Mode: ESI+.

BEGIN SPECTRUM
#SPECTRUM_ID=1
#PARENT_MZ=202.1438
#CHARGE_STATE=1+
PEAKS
202.1440(8) C10H20NO3+ precursor
185.1171(25) C10H17O3+
185.0379(15)
184.1331(30) C10H18NO2+
177.9563(18)
173.8350(4)
167.1065(100) C10H15O2+
166.1223(4) C10H16NO+
166.0937(4)
158.9742(4)
156.1381(6) C9H18NO+
153.1671(4)
149.0960(35) C10H13O+
141.0482(23)
138.0994(6)
134.9803(4)
131.0855(5) C10H11+
128.0404(8)
121.1013(5)
120.0892(4)
113.9638(5)
111.0807(8) C7H11O+
107.0857(17) C8H11+
69.0705(4)
68.0656(9)
END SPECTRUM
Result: Composition C10H20NO3+; not identified further. Eluted at 365 s.

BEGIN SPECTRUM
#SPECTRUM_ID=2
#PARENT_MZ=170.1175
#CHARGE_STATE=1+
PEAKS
170.1175(100) C9H16NO2+ precursor
153.0910(30) C9H13O2+
152.1069(12) C9H14NO+
142.1226(51) C8H16NO+
135.0804(40) C9H11O+
125.0963(92) C8H13O+
124.1123(42) C8H14N+
109.1015(10) C8H13+
107.0859(62) C8H11+
100.1124(5) C6H14N+
97.1016(75) C7H13+
93.0703(12) C7H9+
86.0605(11) C4H8NO+
83.0861(37) C6H11+
81.0704(9) C6H9+
79.0548(21) C6H7+
69.0342(5) C4H5O+
67.8968(10)
67.0549(22) C5H7+
57.0705(4) C4H9+
55.0550(13) C4H7+
END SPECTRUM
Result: Composition C9H16NO2+; not identified further. Eluted at 368 s.
Candidates for C9H17NO3 [M+H-H2O]+, with the chance of each: 9-amino-9-oxononanoic acid, NC(=O)CCCCCCCC(=O)O, p=0.10; something else, p=0.90

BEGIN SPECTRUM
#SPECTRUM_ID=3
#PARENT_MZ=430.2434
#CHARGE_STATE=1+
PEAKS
430.2426(7) C21H36NO8+ precursor
242.1388(4) C12H20NO4+
216.1229(100) C10H18NO4+
159.0652(11) C7H11O4+
123.1170(28) C9H15+
115.0392(6) C5H7O3+
98.9846(4)
END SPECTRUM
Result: Composition C21H36NO8+; not identified further. Eluted at 346 s.

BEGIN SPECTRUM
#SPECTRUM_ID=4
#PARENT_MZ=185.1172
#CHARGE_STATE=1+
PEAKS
185.1171(17) C10H17O3+ precursor
167.1066(100) C10H15O2+
167.0701(5)
149.0960(76) C10H13O+
139.1116(35) C9H15O+
139.0753(7) C8H11O2+
131.0856(16) C10H11+
125.0962(22) C8H13O+
125.0598(5) C7H9O2+
121.1013(53)
121.0650(6) C8H9O+
117.9799(8)
111.0807(22) C7H11O+
111.0442(5) C6H7O2+
109.0651(10) C7H9O+
107.0858(43) C8H11+
105.0702(6) C8H9+
97.0652(10) C6H9O+
95.0859(6) C7H11+
93.0702(20) C7H9+
83.0860(7) C6H11+
81.0704(12) C6H9+
79.0548(9) C6H7+
71.0498(11) C4H7O+
69.0705(11) C5H9+
67.0549(6) C5H7+
57.0343(16) C3H5O+
END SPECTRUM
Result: Composition C10H17O3+; not identified further. May be an in-source fragment of scan 1. Eluted at 362 s.

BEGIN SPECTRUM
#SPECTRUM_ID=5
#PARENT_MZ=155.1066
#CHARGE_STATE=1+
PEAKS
155.1065(35) C9H15O2+ precursor
146.9613(20)
137.0961(28) C9H13O+
137.0596(26)
128.9508(22)
127.1119(8) C8H15O+
127.0754(31) C7H11O2+
119.0857(9) C9H11+
113.0599(19) C6H9O2+
111.0807(14) C7H11O+
111.0443(20) C6H7O2+
109.1014(100) C8H13+
109.0651(59) C7H9O+
99.0444(10) C5H7O2+
97.0651(9) C6H9O+
95.0859(46) C7H11+
95.0496(22) C6H7O+
93.0703(23) C7H9+
90.9482(10)
85.0653(18) C5H9O+
83.0497(19) C5H7O+
81.0704(47) C6H9+
71.0498(21) C4H7O+
69.0705(8) C5H9+
67.0549(60) C5H7+
55.9351(9)
55.0550(11) C4H7+
55.0187(10) C3H3O+
END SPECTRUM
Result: Likely formula C9H14O2 ([M+H]+, ion C9H15O2+). Eluted at 368 s.

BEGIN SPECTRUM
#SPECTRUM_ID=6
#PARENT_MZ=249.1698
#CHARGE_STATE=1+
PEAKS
231.1378(5)
203.1066(8)
189.0913(13)
165.0908(4) C10H13O2+
161.0960(51) C11H13O+
150.0676(6)
137.0598(8)
117.0912(14) C6H13O2+
115.0757(67) C6H11O2+
107.0493(5) C7H7O+
97.0653(18) C6H9O+
75.0446(17) C3H7O2+
67.0549(4) C5H7+
59.0499(100) C3H7O+
57.0343(19) C3H5O+
END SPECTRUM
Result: Likely formula C12H24O5 ([M+H]+, ion C12H25O5+). Eluted at 343 s.

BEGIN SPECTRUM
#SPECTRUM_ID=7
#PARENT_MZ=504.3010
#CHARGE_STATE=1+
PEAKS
393.7485(5)
285.1628(6)
271.8614(5)
221.2231(5)
217.7729(5)
200.1287(6) C10H18NO3+
133.0860(45) C6H13O3+
114.9636(5)
96.8940(8)
89.0602(73) C4H9O2+
74.0034(4)
73.0290(100) C3H5O2+
END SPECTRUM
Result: Likely formula C21H42O12 ([M+NH4]+, ion C21H46NO12+). Likely class: Carboxylic acids and derivatives. Eluted at 349 s.

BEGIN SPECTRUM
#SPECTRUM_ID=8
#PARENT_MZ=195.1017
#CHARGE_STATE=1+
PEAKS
195.1016(48) C11H15O3+ precursor
177.0909(40) C11H13O2+
163.0753(42) C10H11O2+
149.0960(18) C10H13O+
136.0475(5)
135.0804(19) C9H11O+
133.0859(24)
131.0856(8) C10H11+
119.0857(4) C9H11+
111.0443(9) C6H7O2+
107.0859(9) C8H11+
95.0497(17) C6H7O+
93.0704(4) C7H9+
89.0602(100)
75.0446(5) C3H7O2+
END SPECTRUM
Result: Composition C11H15O3+; not identified further. Eluted at 346 s.

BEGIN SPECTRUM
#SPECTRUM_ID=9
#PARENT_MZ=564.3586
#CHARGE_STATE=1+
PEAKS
177.1120(11) C8H17O4+ from *CCOCCOCCOCCO
133.0860(52) C6H13O3+ from *CCOCCOCCO
89.0602(100) C4H9O2+ from *CCOCCO
87.0445(10) C4H7O2+
END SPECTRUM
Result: dodecaethylene glycol, OCCOCCOCCOCCOCCOCCOCCOCCOCCOCCOCCOCCO; C24H50O13, [M+NH4]+. No standard was run. Eluted at 352 s.
Candidates for C24H50O13 [M+NH4]+, with the chance of each: dodecaethylene glycol, OCCOCCOCCOCCOCCOCCOCCOCCOCCOCCOCCOCCO, p=0.96; something else, p=0.04

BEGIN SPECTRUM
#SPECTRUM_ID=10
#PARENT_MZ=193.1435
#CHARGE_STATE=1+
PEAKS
193.1418(5) C9H21O4+ precursor
175.1118(6)
175.0752(7)
165.0909(7)
161.0959(7)
151.0752(5)
147.1167(6)
147.0803(16)
133.1012(8)
133.0648(7)
119.0857(8)
117.0911(5) C6H13O2+
105.0702(7) C8H9+
66.9901(9)
59.0499(100) C3H7O+
57.0342(5) C3H5O+
END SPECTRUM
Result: Likely formula C9H20O4 ([M+H]+, ion C9H21O4+). Eluted at 365 s.
Candidates for C9H20O4 [M+H]+, with the chance of each: 2-[2-(2-hydroxypropoxy)propoxy]propan-1-ol, CC(O)COC(C)COC(C)CO, p=0.17; 3-[3-(3-hydroxypropoxy)propoxy]propan-1-ol, OCCCOCCCOCCCO, p=0.07; something else, p=0.76

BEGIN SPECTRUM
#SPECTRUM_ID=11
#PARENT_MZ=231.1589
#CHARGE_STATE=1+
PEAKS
213.0911(8)
203.1068(8)
185.0960(12)
171.0805(5)
157.1013(5)
115.0756(100) C6H11O2+
97.0652(55) C6H9O+
87.0810(11) C5H11O+
83.0861(5) C6H11+
75.0447(4) C3H7O2+
69.0706(20) C5H9+
59.0500(15) C3H7O+
57.0343(49) C3H5O+
END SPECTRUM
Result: Composition C12H23O4+; not identified further. Eluted at 365 s.

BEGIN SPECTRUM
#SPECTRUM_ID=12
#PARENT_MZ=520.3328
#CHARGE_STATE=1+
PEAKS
177.1120(8) C8H17O4+ from *CCOCCOCCOCCO
133.0860(50) C6H13O3+ from *CCOCCOCCO
89.0602(100) C4H9O2+ from *CCOCCO
87.0446(9) C4H7O2+
80.9484(5)
END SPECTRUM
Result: undecaethylene glycol, OCCOCCOCCOCCOCCOCCOCCOCCOCCOCCOCCO; C22H46O12, [M+NH4]+. No standard was run. Likely class: Organooxygen compounds. Eluted at 346 s.
Candidates for C22H46O12 [M+NH4]+, with the chance of each: undecaethylene glycol, OCCOCCOCCOCCOCCOCCOCCOCCOCCOCCOCCO, p=0.95; something else, p=0.05

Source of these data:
Study organism: Bathymodiolus antarcticus|1684310
MS platform: Q Exactive
Preparation in this study: Gill filament tissue extracts analysed by UPLC-MS/MS on a Q Exactive.
Study design: Spatial metabolomics of deep-sea mussel gill tissue hosting intracellular symbiotic bacteria. The UPLC-MS/MS assay profiles gill filament extracts from several Bathymodiolus and related mussel species, alongside blanks.
This injection: material: gill filament
Dataset: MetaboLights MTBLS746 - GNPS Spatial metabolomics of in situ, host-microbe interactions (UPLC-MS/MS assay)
